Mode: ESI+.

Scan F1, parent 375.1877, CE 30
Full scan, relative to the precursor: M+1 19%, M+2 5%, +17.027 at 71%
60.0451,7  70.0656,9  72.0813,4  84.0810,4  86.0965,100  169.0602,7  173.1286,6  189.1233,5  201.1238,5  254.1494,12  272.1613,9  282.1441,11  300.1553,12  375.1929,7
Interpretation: C15H27N4O7+; most likely C15H26N4O7 as [M+H]+. No structure assigned. Class: Polypeptides. tR 4.7 min.
Assigned peaks: m/z 300.1553 C13H22N3O5+ loss of C2H5NO2; m/z 282.1441 C13H20N3O4+ loss of C2H7NO3; m/z 272.1613 C12H22N3O4+ loss of C3H5NO3; m/z 254.1494 C12H20N3O3+ loss of C3H7NO4; m/z 201.1238 C9H17N2O3+ loss of C6H10N2O4; m/z 189.1233 C8H17N2O3+ loss of C7H10N2O4; m/z 173.1286 C8H17N2O2+; m/z 169.0602 C7H9N2O3+; m/z 86.0965 C5H12N+; m/z 84.0810 C5H10N+; m/z 72.0813 C4H10N+; m/z 70.0656 C4H8N+; m/z 60.0451 C2H6NO+

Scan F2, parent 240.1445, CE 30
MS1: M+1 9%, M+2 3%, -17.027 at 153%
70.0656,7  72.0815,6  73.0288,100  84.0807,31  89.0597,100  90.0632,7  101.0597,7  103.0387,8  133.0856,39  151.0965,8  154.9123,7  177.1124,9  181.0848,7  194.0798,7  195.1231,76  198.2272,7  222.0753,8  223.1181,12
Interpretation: The ion is C9H22NO6+. Class: Carboxylic acids and derivatives. tR 4.7 min.
Assigned peaks: m/z 223.1181 C9H19O6+ loss of NH3; m/z 195.1231 C8H19O5+ loss of CH3NO; m/z 177.1124 C8H17O4+ loss of CH5NO2; m/z 151.0965 C6H15O4+ loss of C3H7NO2; m/z 133.0856 C6H13O3+ loss of C3H9NO3; m/z 103.0387 C4H7O3+ loss of C5H15NO3; m/z 101.0597 C5H9O2+ loss of C4H13NO4; m/z 89.0597 C4H9O2+ loss of C5H13NO4; m/z 73.0288 C3H5O2+ loss of C6H17NO4

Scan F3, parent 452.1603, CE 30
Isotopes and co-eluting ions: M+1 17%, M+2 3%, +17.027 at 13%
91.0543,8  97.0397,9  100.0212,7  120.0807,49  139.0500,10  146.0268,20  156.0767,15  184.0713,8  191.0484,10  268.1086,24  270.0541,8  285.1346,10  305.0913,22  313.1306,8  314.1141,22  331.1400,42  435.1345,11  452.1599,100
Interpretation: The ion is C19H26N5O6S+. tR 4.8 min.
Assigned peaks: m/z 452.1599 C19H26N5O6S+ precursor; m/z 435.1345 C19H23N4O6S+ loss of NH3; m/z 331.1400 C16H19N4O4+ loss of C3H7NO2S; m/z 285.1346 C15H17N4O2+ loss of C4H9NO4S; m/z 268.1086 C15H14N3O2+ loss of C4H12N2O4S; m/z 184.0713 C7H10N3O3+; m/z 156.0767 C6H10N3O2+; m/z 146.0268 C5H8NO2S+; m/z 139.0500 C6H7N2O2+; m/z 120.0807 C8H10N+; m/z 100.0212 C4H6NS+; m/z 97.0397 C4H5N2O+; m/z 91.0543 C7H7+

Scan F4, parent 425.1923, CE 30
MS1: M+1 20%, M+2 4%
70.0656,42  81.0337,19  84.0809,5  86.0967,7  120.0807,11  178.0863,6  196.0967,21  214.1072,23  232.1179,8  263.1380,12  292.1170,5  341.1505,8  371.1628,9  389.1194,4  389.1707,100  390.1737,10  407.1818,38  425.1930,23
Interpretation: C20H29N2O8+; most likely C20H28N2O8 as [M+H]+. No structure assigned. Class: Carboxylic acids and derivatives. tR 4.8 min.
Possible structures for C20H28N2O8 [M+H]+ (probability): 0.10 O=C(O)C(Cc1ccccc1)NC(=O)C1CCCN1CC(=O)C(O)C(O)C(O)CO (in silico); 0.09 O=C(O)C(Cc1ccccc1)NC(=O)C1CCCN1CC1(O)OC(CO)C(O)C1O (in silico); 0.81 not listed
Assigned peaks: m/z 425.1930 C20H29N2O8+ precursor; m/z 407.1818 C20H27N2O7+ loss of H2O; m/z 389.1707 C20H25N2O6+ loss of 2 H2O; m/z 341.1505 C19H21N2O4+ loss of CH8O4; m/z 292.1170 C15H18NO5+ loss of C5H11NO3; m/z 263.1380 C14H19N2O3+ loss of C6H10O5; m/z 232.1179 C10H18NO5+ loss of C10H11NO3; m/z 214.1072 C10H16NO4+; m/z 196.0967 C10H14NO3+; m/z 178.0863 C10H12NO2+; m/z 120.0807 C8H10N+; m/z 86.0967 C5H12N+; m/z 84.0809 C5H10N+; m/z 81.0337 C5H5O+; m/z 70.0656 C4H8N+

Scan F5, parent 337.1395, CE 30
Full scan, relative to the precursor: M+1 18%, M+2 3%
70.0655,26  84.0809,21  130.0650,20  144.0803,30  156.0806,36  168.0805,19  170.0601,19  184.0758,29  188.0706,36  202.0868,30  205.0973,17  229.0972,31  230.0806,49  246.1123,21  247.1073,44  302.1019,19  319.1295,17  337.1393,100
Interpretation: Level 4: C16H20N2O6 | [M+H]+. tR 4.8 min.
Assigned peaks: m/z 337.1393 C16H21N2O6+ precursor; m/z 319.1295 C16H19N2O5+ loss of H2O; m/z 302.1019 C16H16NO5+ loss of H2O + NH3; m/z 247.1073 C13H15N2O3+ loss of C3H6O3; m/z 246.1123 C14H16NO3+ loss of C2H5NO3; m/z 230.0806 C13H12NO3+ loss of C3H9NO3; m/z 229.0972 C13H13N2O2+ loss of C3H8O4; m/z 205.0973 C11H13N2O2+ loss of C5H8O4; m/z 202.0868 C12H12NO2+ loss of C4H9NO4; m/z 188.0706 C11H10NO2+ loss of C5H11NO4; m/z 184.0758 C12H10NO+ loss of C4H11NO5; m/z 170.0601 C11H8NO+ loss of C5H13NO5; m/z 168.0805 C12H10N+ loss of C4H11NO6; m/z 156.0806 C11H10N+ loss of C5H11NO6; m/z 144.0803 C10H10N+ loss of C6H11NO6; m/z 130.0650 C9H8N+; m/z 84.0809 C5H10N+; m/z 70.0655 C4H8N+

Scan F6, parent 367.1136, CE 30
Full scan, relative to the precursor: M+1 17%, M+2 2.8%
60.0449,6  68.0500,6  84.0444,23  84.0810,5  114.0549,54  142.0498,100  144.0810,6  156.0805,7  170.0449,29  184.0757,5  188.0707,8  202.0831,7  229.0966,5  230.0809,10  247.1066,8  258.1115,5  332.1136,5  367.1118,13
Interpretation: Best ion formula, uncertain: C16H19N2O8+. tR 4.8 min.
Assigned peaks: m/z 367.1118 C16H19N2O8+ precursor; m/z 258.1115 C15H16NO3+ loss of CH3NO5; m/z 247.1066 C13H15N2O3+ loss of C3H4O5; m/z 230.0809 C13H12NO3+ loss of C3H7NO5; m/z 229.0966 C13H13N2O2+ loss of C3H6O6; m/z 188.0707 C11H10NO2+ loss of C5H9NO6; m/z 184.0757 C12H10NO+ loss of C4H9NO7; m/z 170.0449 C7H8NO4+ loss of C9H11NO4; m/z 156.0805 C11H10N+; m/z 144.0810 C10H10N+; m/z 142.0498 C6H8NO3+; m/z 114.0549 C5H8NO2+; m/z 84.0810 C5H10N+; m/z 84.0444 C4H6NO+; m/z 68.0500 C4H6N+; m/z 60.0449 C2H6NO+

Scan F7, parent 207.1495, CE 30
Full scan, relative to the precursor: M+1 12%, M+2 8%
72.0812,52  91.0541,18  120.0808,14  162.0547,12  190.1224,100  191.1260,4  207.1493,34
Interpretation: C12H19N2O+; most likely C12H18N2O as [M+H]+. No structure assigned. Class: Benzene and substituted derivatives. tR 4.8 min.
Possible structures for C12H18N2O [M+H]+ (probability): 0.22 N-(4-aminobutyl)-2-phenylacetamide, NCCCCNC(=O)Cc1ccccc1 (in silico); 0.78 not listed
Assigned peaks: m/z 207.1493 C12H19N2O+ precursor; m/z 190.1224 C12H16NO+ loss of NH3; m/z 120.0808 C8H10N+ loss of C4H9NO; m/z 91.0541 C7H7+ loss of C5H12N2O; m/z 72.0812 C4H10N+ loss of C8H9NO

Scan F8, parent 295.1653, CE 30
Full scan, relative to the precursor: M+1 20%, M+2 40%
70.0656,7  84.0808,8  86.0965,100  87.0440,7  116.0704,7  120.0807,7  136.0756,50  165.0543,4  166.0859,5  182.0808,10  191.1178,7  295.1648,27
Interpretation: [M+H]+ of C15H22N2O4: H-Leu-Tyr-OH, CC(C)CC(N)C(=O)NC(Cc1ccc(O)cc1)C(=O)O, or an isomer much like it. Class: Carboxylic acids and derivatives. tR 4.8 min.
Possible structures for C15H22N2O4 [M+H]+ (probability): 0.45 H-Leu-Tyr-OH, CC(C)CC(N)C(=O)NC(Cc1ccc(O)cc1)C(=O)O; 0.07 Ile-Tyr, CCC(C)C(N)C(=O)NC(Cc1ccc(O)cc1)C(=O)O; 0.48 not listed
Assigned peaks: m/z 295.1648 C15H23N2O4+ precursor; m/z 191.1178 C11H15N2O+ loss of C4H8O3; m/z 182.0808 C9H12NO3+ loss of C6H11NO; m/z 166.0859 C9H12NO2+ loss of C6H11NO2; m/z 165.0543 C9H9O3+ loss of C6H14N2O; m/z 136.0756 C8H10NO+ loss of C7H13NO3; m/z 120.0807 C8H10N+ loss of C7H13NO4; m/z 116.0704 C5H10NO2+ loss of C10H13NO2; m/z 87.0440 C4H7O2+; m/z 86.0965 C5H12N+; m/z 84.0808 C5H10N+; m/z 70.0656 C4H8N+

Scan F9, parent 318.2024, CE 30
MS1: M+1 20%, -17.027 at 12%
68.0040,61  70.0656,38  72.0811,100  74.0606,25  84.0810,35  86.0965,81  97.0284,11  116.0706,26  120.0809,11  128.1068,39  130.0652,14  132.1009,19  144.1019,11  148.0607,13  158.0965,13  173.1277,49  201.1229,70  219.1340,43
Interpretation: C14H28N3O5+; most likely C14H27N3O5 as [M+H]+. No structure assigned. tR 4.8 min.
Possible structures for C14H27N3O5 [M+H]+ (probability): 0.25 Val-Thr-Val, CC(C)C(N)C(=O)NC(C(=O)NC(C(=O)O)C(C)C)C(C)O; 0.75 not listed
Assigned peaks: m/z 219.1340 C9H19N2O4+ loss of C5H9NO; m/z 201.1229 C9H17N2O3+ loss of C5H11NO2; m/z 173.1277 C8H17N2O2+ loss of C6H11NO3; m/z 158.0965 C11H12N+ loss of C3H16N2O5; m/z 148.0607 C5H10NO4+ loss of C9H18N2O; m/z 144.1019 C7H14NO2+ loss of C7H14N2O3; m/z 132.1009 C6H14NO2+ loss of C8H14N2O3; m/z 130.0652 C9H8N+ loss of C5H20N2O5; m/z 128.1068 C7H14NO+ loss of C7H14N2O4; m/z 120.0809 C8H10N+ loss of C6H18N2O5; m/z 116.0706 C5H10NO2+; m/z 97.0284 C5H5O2+; m/z 86.0965 C5H12N+; m/z 84.0810 C5H10N+; m/z 74.0606 C3H8NO+; m/z 72.0811 C4H10N+; m/z 70.0656 C4H8N+

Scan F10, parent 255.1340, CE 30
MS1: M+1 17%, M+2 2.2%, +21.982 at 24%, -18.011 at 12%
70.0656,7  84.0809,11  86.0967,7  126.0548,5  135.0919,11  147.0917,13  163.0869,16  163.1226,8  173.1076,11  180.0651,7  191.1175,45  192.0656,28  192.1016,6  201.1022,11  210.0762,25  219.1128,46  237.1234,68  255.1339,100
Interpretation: Best ion formula, uncertain: C12H19N2O4+. tR 4.9 min.
Assigned peaks: m/z 255.1339 C12H19N2O4+ precursor; m/z 237.1234 C12H17N2O3+ loss of H2O; m/z 219.1128 C12H15N2O2+ loss of 2 H2O; m/z 210.0762 C10H12NO4+ loss of C2H7N; m/z 201.1022 C12H13N2O+ loss of 3 H2O; m/z 192.1016 C11H14NO2+ loss of CH5NO2; m/z 192.0656 C10H10NO3+ loss of C2H9NO; m/z 191.1175 C11H15N2O+ loss of CH2O2 + H2O; m/z 180.0651 C9H10NO3+ loss of C3H9NO; m/z 173.1076 C11H13N2+ loss of CH6O4; m/z 163.1226 C10H15N2+ loss of C2H4O4; m/z 163.0869 C9H11N2O+ loss of C3H8O3; m/z 147.0917 C9H11N2+ loss of C3H8O4; m/z 135.0919 C8H11N2+ loss of C4H8O4; m/z 126.0548 C6H8NO2+ loss of C6H11NO2; m/z 86.0967 C5H12N+ loss of C7H7NO4; m/z 84.0809 C5H10N+ loss of C7H9NO4; m/z 70.0656 C4H8N+ loss of C8H11NO4

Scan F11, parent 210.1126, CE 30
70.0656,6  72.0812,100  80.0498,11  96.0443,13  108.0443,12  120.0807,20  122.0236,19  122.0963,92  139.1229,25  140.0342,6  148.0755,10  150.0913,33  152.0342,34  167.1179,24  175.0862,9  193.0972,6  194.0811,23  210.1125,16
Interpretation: The ion is C11H16NO3+. tR 4.9 min.
Assigned peaks: m/z 210.1125 C11H16NO3+ precursor; m/z 194.0811 C10H12NO3+ loss of CH4; m/z 152.0342 C7H6NO3+ loss of C4H10; m/z 150.0913 C9H12NO+ loss of C2H4O2; m/z 148.0755 C9H10NO+ loss of C2H6O2; m/z 140.0342 C6H6NO3+ loss of C5H10; m/z 122.0963 C8H12N+ loss of C3H4O3; m/z 122.0236 C6H4NO2+ loss of C5H12O; m/z 120.0807 C8H10N+ loss of C3H6O3; m/z 108.0443 C6H6NO+ loss of C5H10O2; m/z 96.0443 C5H6NO+ loss of C6H10O2; m/z 80.0498 C5H6N+ loss of C6H10O3; m/z 72.0812 C4H10N+ loss of C7H6O3; m/z 70.0656 C4H8N+ loss of C7H8O3

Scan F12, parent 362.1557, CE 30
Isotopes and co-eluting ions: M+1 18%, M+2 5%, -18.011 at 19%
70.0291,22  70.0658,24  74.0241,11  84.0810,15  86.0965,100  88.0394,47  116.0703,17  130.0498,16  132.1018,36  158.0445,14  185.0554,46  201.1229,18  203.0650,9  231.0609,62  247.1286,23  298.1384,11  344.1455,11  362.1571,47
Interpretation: C14H24N3O8+; most likely C14H23N3O8 as [M+H]+. No structure assigned. tR 4.9 min.
Possible structures for C14H23N3O8 [M+H]+ (probability): 0.12 Asp-Asp-Ile, CCC(C)C(NC(=O)C(CC(=O)O)NC(=O)C(N)CC(=O)O)C(=O)O; 0.11 Asp-Asp-Leu, CC(C)CC(NC(=O)C(CC(=O)O)NC(=O)C(N)CC(=O)O)C(=O)O; 0.77 not listed
Assigned peaks: m/z 362.1571 C14H24N3O8+ precursor; m/z 344.1455 C14H22N3O7+ loss of H2O; m/z 298.1384 C13H20N3O5+ loss of CH2O2 + H2O; m/z 247.1286 C10H19N2O5+ loss of C4H5NO3; m/z 231.0609 C8H11N2O6+ loss of C6H13NO2; m/z 201.1229 C9H17N2O3+ loss of C5H7NO5; m/z 185.0554 C7H9N2O4+ loss of C7H15NO4; m/z 158.0445 C6H8NO4+; m/z 132.1018 C6H14NO2+; m/z 130.0498 C5H8NO3+; m/z 116.0703 C5H10NO2+; m/z 88.0394 C3H6NO2+; m/z 86.0965 C5H12N+; m/z 84.0810 C5H10N+; m/z 74.0241 C2H4NO2+; m/z 70.0658 C4H8N+; m/z 70.0291 C3H4NO+

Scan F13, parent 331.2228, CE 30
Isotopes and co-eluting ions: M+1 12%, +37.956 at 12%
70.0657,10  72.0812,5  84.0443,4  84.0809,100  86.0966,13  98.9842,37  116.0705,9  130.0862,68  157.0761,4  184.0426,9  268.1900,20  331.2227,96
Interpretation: C16H31N2O5+; most likely C16H30N2O5 as [M+H]+. No structure assigned. tR 4.9 min.
Possible structures for C16H30N2O5 [M+H]+ (probability): 0.07 NCCCCC(NC(=O)CCCCCCCCC(=O)O)C(=O)O (in silico); 0.05 NC(CCCCNC(=O)CCCCCCCCC(=O)O)C(=O)O (in silico); 0.88 not listed
Assigned peaks: m/z 331.2227 C16H31N2O5+ precursor; m/z 268.1900 C15H26NO3+ loss of CH5NO2; m/z 157.0761 C10H9N2+ loss of C6H22O5; m/z 130.0862 C6H12NO2+; m/z 116.0705 C5H10NO2+; m/z 86.0966 C5H12N+; m/z 84.0809 C5H10N+; m/z 84.0443 C4H6NO+; m/z 72.0812 C4H10N+; m/z 70.0657 C4H8N+

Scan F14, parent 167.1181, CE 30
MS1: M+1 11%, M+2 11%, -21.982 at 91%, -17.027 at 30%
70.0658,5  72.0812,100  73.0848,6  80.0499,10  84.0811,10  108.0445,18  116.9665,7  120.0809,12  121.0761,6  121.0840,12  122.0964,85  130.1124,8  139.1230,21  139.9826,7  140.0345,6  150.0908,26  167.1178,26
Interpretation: The ion is C9H15N2O+. May be an in-source fragment. tR 4.9 min.
Assigned peaks: m/z 167.1178 C9H15N2O+ precursor; m/z 150.0908 C9H12NO+ loss of NH3; m/z 139.1230 C8H15N2+ loss of CO; m/z 122.0964 C8H12N+ loss of CH3NO; m/z 121.0761 C7H9N2+ loss of C2H6O; m/z 120.0809 C8H10N+ loss of CH5NO; m/z 108.0445 C6H6NO+ loss of C3H9N; m/z 84.0811 C5H10N+ loss of C4H5NO; m/z 80.0499 C5H6N+ loss of C4H9NO; m/z 72.0812 C4H10N+ loss of C5H5NO; m/z 70.0658 C4H8N+ loss of C5H7NO

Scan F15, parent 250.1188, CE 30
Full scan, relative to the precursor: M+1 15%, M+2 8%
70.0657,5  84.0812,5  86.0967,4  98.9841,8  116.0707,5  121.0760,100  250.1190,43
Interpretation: Best ion formula, uncertain: C12H16N3O3+. tR 4.9 min.
Assigned peaks: m/z 250.1190 C12H16N3O3+ precursor; m/z 121.0760 C7H9N2+ loss of C5H7NO3; m/z 116.0707 C5H10NO2+ loss of C7H6N2O; m/z 86.0967 C5H12N+ loss of C7H4N2O3; m/z 84.0812 C5H10N+ loss of C7H6N2O3; m/z 70.0657 C4H8N+ loss of C8H8N2O3

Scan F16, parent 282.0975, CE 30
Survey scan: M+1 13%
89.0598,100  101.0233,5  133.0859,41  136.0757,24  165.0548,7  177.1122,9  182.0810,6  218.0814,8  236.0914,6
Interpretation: C13H16NO6+; most likely C13H15NO6 as [M+H]+. No structure assigned. Class: Carboxylic acids and derivatives. tR 4.9 min.
Possible structures for C13H15NO6 [M+H]+ (probability): 0.28 O=C(O)CCC(=O)NC(Cc1ccc(O)cc1)C(=O)O; 0.72 not listed
Assigned peaks: m/z 236.0914 C12H14NO4+ loss of CH2O2; m/z 218.0814 C12H12NO3+ loss of CH2O2 + H2O; m/z 182.0810 C9H12NO3+ loss of C4H4O3; m/z 165.0548 C9H9O3+ loss of C4H7NO3; m/z 136.0757 C8H10NO+ loss of C5H6O5; m/z 101.0233 C4H5O3+ loss of C9H11NO3; m/z 89.0598 C4H9O2+ loss of C9H7NO4

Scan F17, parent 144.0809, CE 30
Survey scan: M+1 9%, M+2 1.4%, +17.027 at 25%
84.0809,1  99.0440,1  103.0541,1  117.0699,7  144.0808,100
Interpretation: The ion is C10H10N+. tR 4.9 min.
Assigned peaks: m/z 144.0808 C10H10N+ precursor; m/z 117.0699 C9H9+ loss of HCN; m/z 103.0541 C8H7+ loss of C2H3N

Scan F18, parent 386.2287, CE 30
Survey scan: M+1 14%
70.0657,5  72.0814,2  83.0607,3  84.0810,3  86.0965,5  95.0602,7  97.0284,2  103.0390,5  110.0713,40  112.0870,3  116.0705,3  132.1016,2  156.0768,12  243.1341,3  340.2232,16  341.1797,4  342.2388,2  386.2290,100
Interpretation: Best ion formula, uncertain: C18H32N3O6+. Class: Carboxylic acids and derivatives. tR 5.0 min.
Assigned peaks: m/z 386.2290 C18H32N3O6+ precursor; m/z 342.2388 C17H32N3O4+ loss of CO2; m/z 340.2232 C17H30N3O4+ loss of CH2O2; m/z 243.1341 C11H19N2O4+ loss of C7H13NO2; m/z 156.0768 C6H10N3O2+; m/z 132.1016 C6H14NO2+; m/z 116.0705 C5H10NO2+; m/z 112.0870 C5H10N3+; m/z 110.0713 C5H8N3+; m/z 103.0390 C4H7O3+; m/z 97.0284 C5H5O2+; m/z 95.0602 C5H7N2+; m/z 86.0965 C5H12N+; m/z 84.0810 C5H10N+; m/z 83.0607 C4H7N2+; m/z 72.0814 C4H10N+; m/z 70.0657 C4H8N+

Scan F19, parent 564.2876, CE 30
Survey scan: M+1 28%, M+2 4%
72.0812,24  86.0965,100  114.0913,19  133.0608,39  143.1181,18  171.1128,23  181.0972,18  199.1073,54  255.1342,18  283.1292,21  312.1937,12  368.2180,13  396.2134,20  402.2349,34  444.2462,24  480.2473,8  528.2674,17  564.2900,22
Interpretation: C23H42N5O11+; most likely C23H41N5O11 as [M+H]+. No structure assigned. Class: Carboxylic acids and derivatives. tR 5.0 min.
Assigned peaks: m/z 564.2900 C23H42N5O11+ precursor; m/z 528.2674 C23H38N5O9+ loss of 2 H2O; m/z 480.2473 C22H34N5O7+ loss of CH8O4; m/z 444.2462 C19H34N5O7+ loss of C4H8O4; m/z 402.2349 C17H32N5O6+ loss of C6H10O5; m/z 396.2134 C19H30N3O6+ loss of C4H12N2O5; m/z 368.2180 C18H30N3O5+ loss of C5H12N2O6; m/z 312.1937 C17H28O5+•; m/z 283.1292 C13H19N2O5+; m/z 255.1342 C12H19N2O4+; m/z 199.1073 C9H15N2O3+; m/z 181.0972 C9H13N2O2+; m/z 171.1128 C8H15N2O2+; m/z 143.1181 C7H15N2O+; m/z 133.0608 C4H9N2O3+; m/z 114.0913 C6H12NO+; m/z 86.0965 C5H12N+; m/z 72.0812 C4H10N+

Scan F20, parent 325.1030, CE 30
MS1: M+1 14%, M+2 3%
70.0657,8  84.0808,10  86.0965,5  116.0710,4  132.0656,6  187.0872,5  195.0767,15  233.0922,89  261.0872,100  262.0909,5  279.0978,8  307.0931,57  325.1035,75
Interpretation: C14H17N2O7+; most likely C14H16N2O7 as [M+H]+. No structure assigned. Class: Carboxylic acids and derivatives. tR 5.0 min.
Assigned peaks: m/z 325.1035 C14H17N2O7+ precursor; m/z 307.0931 C14H15N2O6+ loss of H2O; m/z 279.0978 C13H15N2O5+ loss of CH2O2; m/z 261.0872 C13H13N2O4+ loss of CH2O2 + H2O; m/z 233.0922 C12H13N2O3+ loss of C2H4O4; m/z 195.0767 C9H11N2O3+ loss of C5H6O4; m/z 187.0872 C11H11N2O+ loss of C3H6O6; m/z 132.0656 C5H10NO3+ loss of C9H7NO4; m/z 116.0710 C5H10NO2+; m/z 86.0965 C5H12N+; m/z 84.0808 C5H10N+; m/z 70.0657 C4H8N+

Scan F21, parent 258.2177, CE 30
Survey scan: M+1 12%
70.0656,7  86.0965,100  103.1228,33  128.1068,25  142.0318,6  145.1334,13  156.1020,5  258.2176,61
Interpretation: C13H28N3O2+; most likely C13H27N3O2 as [M+H]+. No structure assigned. Class: Carboxylic acids and derivatives. tR 5.0 min.
Possible structures for C13H27N3O2 [M+H]+ (probability): 0.10 CC(=O)NC(CC(C)C)C(=O)NCCCCCN (in silico); 0.08 CCC(C)C(NC(C)=O)C(=O)NCCCCCN (in silico); 0.82 not listed
Assigned peaks: m/z 258.2176 C13H28N3O2+ precursor; m/z 156.1020 C8H14NO2+ loss of C5H14N2; m/z 145.1334 C7H17N2O+ loss of C6H11NO; m/z 128.1068 C7H14NO+ loss of C6H14N2O; m/z 103.1228 C5H15N2+ loss of C8H13NO2; m/z 86.0965 C5H12N+ loss of C8H16N2O2; m/z 70.0656 C4H8N+ loss of C9H20N2O2

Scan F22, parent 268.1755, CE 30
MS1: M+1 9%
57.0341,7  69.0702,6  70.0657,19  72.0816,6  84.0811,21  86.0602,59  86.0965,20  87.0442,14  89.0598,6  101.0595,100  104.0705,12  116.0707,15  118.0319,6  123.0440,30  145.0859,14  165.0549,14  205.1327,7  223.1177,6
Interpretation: The ion is C11H26NO6+. tR 5.0 min.
Assigned peaks: m/z 223.1177 C9H19O6+ loss of C2H7N; m/z 145.0859 C7H13O3+ loss of C4H13NO3; m/z 123.0440 C7H7O2+ loss of C4H19NO4; m/z 101.0595 C5H9O2+ loss of C6H17NO4; m/z 89.0598 C4H9O2+ loss of C7H17NO4; m/z 87.0442 C4H7O2+ loss of C7H19NO4; m/z 69.0702 C5H9+ loss of C6H17NO6; m/z 57.0341 C3H5O+

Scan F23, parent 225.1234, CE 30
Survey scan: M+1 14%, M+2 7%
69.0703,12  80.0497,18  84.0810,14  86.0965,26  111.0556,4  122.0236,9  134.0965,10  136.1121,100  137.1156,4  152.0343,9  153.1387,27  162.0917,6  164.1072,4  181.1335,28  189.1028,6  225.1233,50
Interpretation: The ion is C11H17N2O3+. tR 5.0 min.
Assigned peaks: m/z 225.1233 C11H17N2O3+ precursor; m/z 189.1028 C11H13N2O+ loss of 2 H2O; m/z 181.1335 C10H17N2O+ loss of CO2; m/z 164.1072 C10H14NO+ loss of CH3NO2; m/z 162.0917 C10H12NO+ loss of CH5NO2; m/z 153.1387 C9H17N2+ loss of C2O3; m/z 152.0343 C7H6NO3+ loss of C4H11N; m/z 136.1121 C9H14N+ loss of C2H3NO3; m/z 134.0965 C9H12N+ loss of C2H5NO3; m/z 122.0236 C6H4NO2+ loss of C5H13NO; m/z 111.0556 C5H7N2O+ loss of C6H10O2; m/z 86.0965 C5H12N+ loss of C6H5NO3; m/z 84.0810 C5H10N+ loss of C6H7NO3; m/z 80.0497 C5H6N+ loss of C6H11NO3; m/z 69.0703 C5H9+ loss of C6H8N2O3

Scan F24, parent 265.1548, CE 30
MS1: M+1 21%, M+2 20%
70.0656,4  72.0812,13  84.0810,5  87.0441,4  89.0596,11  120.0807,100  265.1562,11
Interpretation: Formula C14H20N2O3, ion [M+H]+. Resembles Phenylalanylvaline (CC(C)C(NC(=O)C(N)Cc1ccccc1)C(=O)O) but not peak for peak; possibly an isomer. (Carboxylic acids and derivatives). tR 5.0 min.
Assigned peaks: m/z 265.1562 C14H21N2O3+ precursor; m/z 120.0807 C8H10N+ loss of C6H11NO3; m/z 84.0810 C5H10N+ loss of C9H11NO3; m/z 72.0812 C4H10N+ loss of C10H11NO3; m/z 70.0656 C4H8N+ loss of C10H13NO3

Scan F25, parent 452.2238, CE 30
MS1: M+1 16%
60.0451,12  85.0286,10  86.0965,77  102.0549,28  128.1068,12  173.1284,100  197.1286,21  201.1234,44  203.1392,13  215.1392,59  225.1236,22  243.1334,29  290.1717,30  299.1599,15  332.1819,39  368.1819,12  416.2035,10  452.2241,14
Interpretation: C18H34N3O10+; most likely C18H33N3O10 as [M+H]+. No structure assigned. tR 5.0 min.
Assigned peaks: m/z 452.2241 C18H34N3O10+ precursor; m/z 416.2035 C18H30N3O8+ loss of 2 H2O; m/z 368.1819 C17H26N3O6+ loss of CH8O4; m/z 332.1819 C14H26N3O6+ loss of C4H8O4; m/z 299.1599 C14H23N2O5+ loss of C4H11NO5; m/z 290.1717 C12H24N3O5+ loss of C6H10O5; m/z 243.1334 C11H19N2O4+; m/z 225.1236 C11H17N2O3+; m/z 215.1392 C10H19N2O3+; m/z 203.1392 C9H19N2O3+; m/z 201.1234 C9H17N2O3+; m/z 197.1286 C10H17N2O2+; m/z 173.1284 C8H17N2O2+; m/z 128.1068 C7H14NO+; m/z 102.0549 C4H8NO2+; m/z 86.0965 C5H12N+; m/z 85.0286 C4H5O2+; m/z 60.0451 C2H6NO+

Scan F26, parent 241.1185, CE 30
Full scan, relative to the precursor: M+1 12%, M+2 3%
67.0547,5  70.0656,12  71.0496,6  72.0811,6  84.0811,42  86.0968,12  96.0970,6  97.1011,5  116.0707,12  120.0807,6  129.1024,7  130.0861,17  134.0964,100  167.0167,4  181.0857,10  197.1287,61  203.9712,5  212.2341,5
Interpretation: C11H17N2O4+; most likely C11H16N2O4 as [M+H]+. No structure assigned. Class: Carboxylic acids and derivatives. tR 5.1 min.
Possible structures for C11H16N2O4 [M+H]+ (probability): 0.12 NC(CCCCn1cccc1C(=O)O)C(=O)O (in silico); 0.88 not listed
Assigned peaks: m/z 197.1287 C10H17N2O2+ loss of CO2; m/z 181.0857 C10H13O3+ loss of CH4N2O; m/z 134.0964 C9H12N+ loss of C2H5NO4; m/z 130.0861 C6H12NO2+ loss of C5H5NO2; m/z 129.1024 C6H13N2O+ loss of C5H4O3; m/z 120.0807 C8H10N+ loss of C3H7NO4; m/z 116.0707 C5H10NO2+ loss of C6H7NO2; m/z 97.1011 C7H13+ loss of C4H4N2O4; m/z 86.0968 C5H12N+ loss of C6H5NO4; m/z 84.0811 C5H10N+ loss of C6H7NO4; m/z 72.0811 C4H10N+ loss of C7H7NO4; m/z 71.0496 C4H7O+ loss of C7H10N2O3; m/z 70.0656 C4H8N+ loss of C7H9NO4; m/z 67.0547 C5H7+ loss of C6H10N2O4

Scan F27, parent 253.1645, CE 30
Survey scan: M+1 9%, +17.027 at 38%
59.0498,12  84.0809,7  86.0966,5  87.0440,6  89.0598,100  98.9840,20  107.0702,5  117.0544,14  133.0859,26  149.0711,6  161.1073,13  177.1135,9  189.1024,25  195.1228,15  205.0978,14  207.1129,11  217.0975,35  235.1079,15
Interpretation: The ion is C11H25O6+. tR 5.1 min.
Assigned peaks: m/z 195.1228 C8H19O5+ loss of C3H6O; m/z 133.0859 C6H13O3+ loss of C5H12O3; m/z 117.0544 C5H9O3+ loss of C6H16O3; m/z 107.0702 C4H11O3+ loss of C7H14O3; m/z 89.0598 C4H9O2+ loss of C7H16O4; m/z 87.0440 C4H7O2+ loss of C7H18O4; m/z 59.0498 C3H7O+ loss of C8H18O5

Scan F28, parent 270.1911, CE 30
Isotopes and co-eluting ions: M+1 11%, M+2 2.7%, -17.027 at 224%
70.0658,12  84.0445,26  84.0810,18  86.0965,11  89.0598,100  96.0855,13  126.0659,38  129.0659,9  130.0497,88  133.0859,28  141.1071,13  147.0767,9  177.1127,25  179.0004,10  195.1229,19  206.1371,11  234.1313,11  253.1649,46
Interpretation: The ion is C11H28NO6+. Class: Organooxygen compounds. tR 5.1 min.
Assigned peaks: m/z 253.1649 C11H25O6+ loss of NH3; m/z 195.1229 C8H19O5+ loss of C3H9NO; m/z 177.1127 C8H17O4+ loss of C3H11NO2; m/z 133.0859 C6H13O3+ loss of C5H15NO3; m/z 89.0598 C4H9O2+ loss of C7H19NO4

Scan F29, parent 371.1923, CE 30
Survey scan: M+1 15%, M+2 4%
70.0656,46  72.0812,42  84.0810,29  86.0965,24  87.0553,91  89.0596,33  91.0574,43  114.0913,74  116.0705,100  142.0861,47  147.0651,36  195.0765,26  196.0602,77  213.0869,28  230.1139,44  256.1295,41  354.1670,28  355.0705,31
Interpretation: C16H27N4O6+; most likely C16H26N4O6 as [M+H]+. No structure assigned. tR 5.1 min.
Possible structures for C16H26N4O6 [M+H]+ (probability): 0.10 CC(=O)NC(C(=O)NC(CC(N)=O)C(=O)N1CCCC1C(=O)O)C(C)C (in silico); 0.90 not listed
Assigned peaks: m/z 354.1670 C16H24N3O6+ loss of NH3; m/z 256.1295 C11H18N3O4+ loss of C5H9NO2; m/z 230.1139 C9H16N3O4+ loss of C7H11NO2; m/z 213.0869 C9H13N2O4+ loss of C7H14N2O2; m/z 196.0602 C9H10NO4+ loss of C7H17N3O2; m/z 195.0765 C9H11N2O3+ loss of C7H16N2O3; m/z 147.0651 C6H11O4+; m/z 142.0861 C7H12NO2+; m/z 116.0705 C5H10NO2+; m/z 114.0913 C6H12NO+; m/z 89.0596 C4H9O2+; m/z 87.0553 C3H7N2O+; m/z 86.0965 C5H12N+; m/z 84.0810 C5H10N+; m/z 72.0812 C4H10N+; m/z 70.0656 C4H8N+

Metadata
Instrument: Thermo Scientific Q Exactive Plus
Accession: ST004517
